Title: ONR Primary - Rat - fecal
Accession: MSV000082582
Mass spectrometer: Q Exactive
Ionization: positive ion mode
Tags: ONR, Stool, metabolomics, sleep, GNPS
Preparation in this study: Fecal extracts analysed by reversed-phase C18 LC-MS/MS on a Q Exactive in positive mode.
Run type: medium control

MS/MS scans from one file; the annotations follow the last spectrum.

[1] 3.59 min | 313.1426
above 20% of base peak: 137.060 [C8H9O2+ loss of C11H12O2] 151.075 [C9H11O2+ loss of C10H10O2] 189.091 [C12H13O2+ loss of C7H8O2] 313.141 [C19H21O4+ (precursor)]
5-20%: 91.054 [C7H7+] 119.049 [C8H7O+ loss of C11H14O3] 129.070 [C10H9+ loss of C9H12O4] 157.065 [C11H9O+ loss of C8H12O3] 221.096 249.091 253.122 281.117
below 5%: 95.049 152.079 163.075 174.068 175.075 [C11H11O2+ loss of C8H10O2] 190.094
[2] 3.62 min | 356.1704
above 20% of base peak: 153.091 [C9H13O2+] 293.138 [C16H21O5+ loss of CH5NO2]
5-20%: 107.085 [C8H11+] 135.080 [C9H11O+] 137.060 [C8H9O2+] 154.095 161.060 [C10H9O2+ loss of C7H17NO5] 175.076 [C11H11O2+ loss of C6H15NO5] 275.128 [C16H19O4+ loss of CH7NO3] 294.142 297.112 339.145
below 5%: 151.039 203.070 247.133 [C15H19O3+ loss of C2H7NO4] 257.117 277.085 307.097 321.133 325.106 327.122 356.169 [C17H26NO7+ (precursor)]
[3] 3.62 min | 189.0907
above 20% of base peak: 129.070 [C10H9+ loss of C2H4O2] 157.065 [C11H9O+ loss of CH4O] 160.052 [C10H8O2+•] 161.096 [C11H13O+ loss of CO] 174.068 [C11H10O2+•] 189.091 [C12H13O2+ (precursor)]
5-20%: 91.054 [C7H7+ loss of C5H6O2] 105.070 [C8H9+ loss of C4H4O2] 107.049 [C7H7O+ loss of C5H6O] 128.062 [C10H8+•] 131.049 [C9H7O+ loss of C3H6O] 131.085 [C10H11+ loss of C2H2O2] 133.065 [C9H9O+ loss of C3H4O] 143.086 [C11H11+ loss of CH2O2] 146.073 [C10H10O+•] 147.080 [C10H11O+ loss of C2H2O] 159.081 [C11H11O+ loss of CH2O] 161.060 [C10H9O2+ loss of C2H4] 171.080 [C12H11O+ loss of H2O]
below 5%: 105.034 [C7H5O+ loss of C5H8O] 133.101 [C10H13+ loss of C2O2] 145.065 [C10H9O+ loss of C2H4O]
[4] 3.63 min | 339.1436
above 20% of base peak: 153.091 [C9H13O2+ loss of C8H10O5] 293.138 [C16H21O5+ loss of CH2O2]
5-20%: 107.086 [C8H11+] 109.101 [C8H13+] 135.080 [C9H11O+] 137.059 [C8H9O2+] 215.107 [C14H15O2+ loss of C3H8O5] 247.133 [C15H19O3+ loss of C2H4O4] 275.127 [C16H19O4+ loss of CH2O2 + H2O] 307.094
below 5%: 125.096 [C8H13O+] 154.094 177.055 229.123 [C15H17O2+ loss of C2H6O5] 247.075 294.143
[5] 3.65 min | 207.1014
above 20% of base peak: 84.960 107.049 [C7H7O+ loss of C5H8O2] 119.049 [C8H7O+ loss of C4H8O2] 143.997 147.044 [C9H7O2+ loss of C3H8O] 147.080 [C10H11O+ loss of C2H4O2] 151.039 [C8H7O3+ loss of C4H8] 161.096 [C11H13O+ loss of CH2O2] 171.080 [C12H11O+ loss of 2 H2O] 179.070 [C10H11O3+ loss of C2H4] 189.091 [C12H13O2+ loss of H2O] 207.101 [C12H15O3+ (precursor)]
5-20%: 91.054 [C7H7+ loss of C5H8O3] 95.049 [C6H7O+ loss of C6H8O2] 105.070 [C8H9+ loss of C4H6O3] 119.085 [C9H11+ loss of C3H4O3] 143.086 [C11H11+ loss of CH2O2 + H2O] 147.117 151.075 [C9H11O2+ loss of C3H4O] 161.060 [C10H9O2+ loss of C2H6O] 164.047 [C9H8O3+•] 165.055 [C9H9O3+ loss of C3H6]
[6] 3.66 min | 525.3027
above 20% of base peak: 347.256 [C20H36NaO3+ loss of C6H10O6] 525.302 [C26H46NaO9+ (precursor)]
5-20%: 137.061 [C8H9O2+] 151.040 [C8H7O3+] 289.971 300.940 345.241 [C20H34NaO3+ loss of C6H12O6]
[7] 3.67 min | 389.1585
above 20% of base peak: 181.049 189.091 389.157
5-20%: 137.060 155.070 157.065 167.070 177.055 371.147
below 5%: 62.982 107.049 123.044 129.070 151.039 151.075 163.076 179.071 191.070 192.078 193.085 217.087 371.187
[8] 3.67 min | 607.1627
above 20% of base peak: 445.111 [C20H22NaO10+ loss of C6H10O5] 607.162 [C26H32NaO15+ (precursor)]
5-20%: 151.039 [C8H7O3+] 173.021 [C8H6NaO3+] 413.083 [C19H18NaO9+ loss of C7H14O6] 446.112
below 5%: 175.038 429.115
[9] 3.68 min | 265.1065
above 20% of base peak: 165.054 [C9H9O3+ loss of C5H8O2] 165.091 [C10H13O2+ loss of C4H4O3] 166.099 [C10H14O2+•] 176.083 [C11H12O2+•] 180.078 [C10H12O3+•] 208.073 [C11H12O4+•]
5-20%: 91.055 [C7H7+ loss of C7H10O5] 129.070 [C10H9+ loss of C4H8O5] 135.081 [C9H11O+ loss of C5H6O4] 137.060 [C8H9O2+ loss of C6H8O3] 149.060 [C9H9O2+ loss of C5H8O3] 151.076 [C9H11O2+ loss of C5H6O3] 157.065 [C11H9O+ loss of C3H8O4] 159.080 [C11H11O+ loss of C3H6O4] 161.060 [C10H9O2+ loss of C4H8O3] 163.076 [C10H11O2+ loss of C4H6O3] 187.076 [C12H11O2+ loss of C2H6O3] 189.091 [C12H13O2+ loss of C2H4O3] 191.107 [C12H15O2+ loss of C2H2O3] 193.086 [C11H13O3+ loss of C3H4O2] 194.093 [C11H14O3+•] 247.133
[10] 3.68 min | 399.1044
above 20% of base peak: 201.053 [C10H10NaO3+ loss of C9H10O5] 204.039 [C9H9NaO4+•] 399.104 [C19H20NaO8+ (precursor)]
5-20%: 176.045 [C8H9NaO3+•] 187.036 [C9H8NaO3+] 218.055 [C10H11NaO4+•] 371.111 [C18H20NaO7+ loss of CO]
below 5%: 104.043 121.101 137.060 [C8H9O2+] 167.070 [C9H11O3+] 195.064 219.062 [C10H12NaO4+ loss of C9H8O4] 250.045 341.102 [C19H17O6+ loss of H3NaO2]
[11] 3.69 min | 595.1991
above 20% of base peak: 175.036 [C8H8NaO3+] 401.121 [C19H22NaO8+ loss of C7H14O6] 433.147 [C20H26NaO9+ loss of C6H10O5] 595.197 [C26H36NaO14+ (precursor)]
5-20%: 94.942 99.922 112.974 121.065 [C8H9O+] 167.070 [C9H11O3+] 434.150 519.547
below 5%: 62.924 110.937
[12] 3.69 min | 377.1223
above 20% of base peak: 151.039 [C8H7O3+] 178.062 [C10H10O3+•] 181.049 [C9H9O4+ loss of C10H12O4] 196.073 [C10H12O4+•]
5-20%: 123.044 [C7H7O2+] 135.044 [C8H7O2+] 137.060 [C8H9O2+] 147.044 [C9H7O2+] 153.055 [C8H9O3+] 167.070 [C9H11O3+]
below 5%: 107.049 125.060 [C7H9O2+] 146.036 149.059 [C9H9O2+] 150.068 151.075 [C9H11O2+] 163.039 [C9H7O3+] 165.055 177.055 179.070 [C10H11O3+ loss of C9H10O5] 195.065 [C10H11O4+ loss of C9H10O4] 327.123

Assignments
1 (313.1426): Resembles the [M+H-H2O]+ spectrum of 1-(4-hydroxy-3-methoxyphenyl)-6-methoxy-2,3-dimethyl-3,4-dihydro-1H-naphthalene-2,7-diol (COc1cc(C2c3cc(O)c(OC)cc3CC(C)C2(C)O)ccc1O, m/z 327.1591); the precursor differs by -CH2. Ion formula C19H21O4+. The formula is firmer than the structure.
2 (356.1704): C17H26NO7+; most likely C17H22O7 as [M+NH4]+. No structure assigned. (p = 0.96)
3 (189.0907): Ion formula C12H13O2+; adduct and structure open. (p = 1.00) May be an in-source fragment of 1.
4 (339.1436): Ion formula C17H23O7+; adduct and structure open. (p = 0.93) Possibly an in-source product of 2.
5 (207.1014): Ion formula C12H15O3+; adduct and structure open. (p = 1.00)
6 (525.3027): C26H46NaO9+; most likely C26H46O9 as [M+Na]+. No structure assigned.
7 (389.1585): Not annotated.
8 (607.1627): C26H32NaO15+; most likely C26H32O15 as [M+Na]+. No structure assigned. (p = 1.00).
Ranked candidates for C26H32O15 [M+Na]+: COC(=O)C1=COC(OC2OC(CO)C(O)C(O)C2O)C2C(CO)C(O)C(OC(=O)C=Cc3ccc(O)c(O)c3)C12: 0.06 | COC(=O)C1=COC(OC2OC(OC)C(O)C(O)C2O)C2C(CO)C(O)C(OC(=O)C=Cc3ccc(O)c(O)c3)C12: 0.05 | not listed: 0.89
9 (265.1065): Ion formula C14H17O5+; adduct and structure open. (p = 0.93)
10 (399.1044): C19H20NaO8+; most likely C19H20O8 as [M+Na]+. No structure assigned.
Ranked candidates for C19H20O8 [M+Na]+: COc1cc(C(=O)C(CO)Oc2c(OC)cc(C=O)cc2OC)ccc1O (in silico): 0.09 | COc1cc(C(=O)COc2c(OC)cc(C=O)cc2OC)cc(OC)c1O (in silico): 0.08 | COC1=CC(=O)C(CCCCCC2=C(O)C(=O)C(OC)=CC2=O)=C(O)C1=O: 0.03 | not listed: 0.80
11 (595.1991): C26H36NaO14+; most likely C26H36O14 as [M+Na]+. No structure assigned.
12 (377.1223): C19H21O8+; most likely C19H20O8 as [M+H]+. No structure assigned.
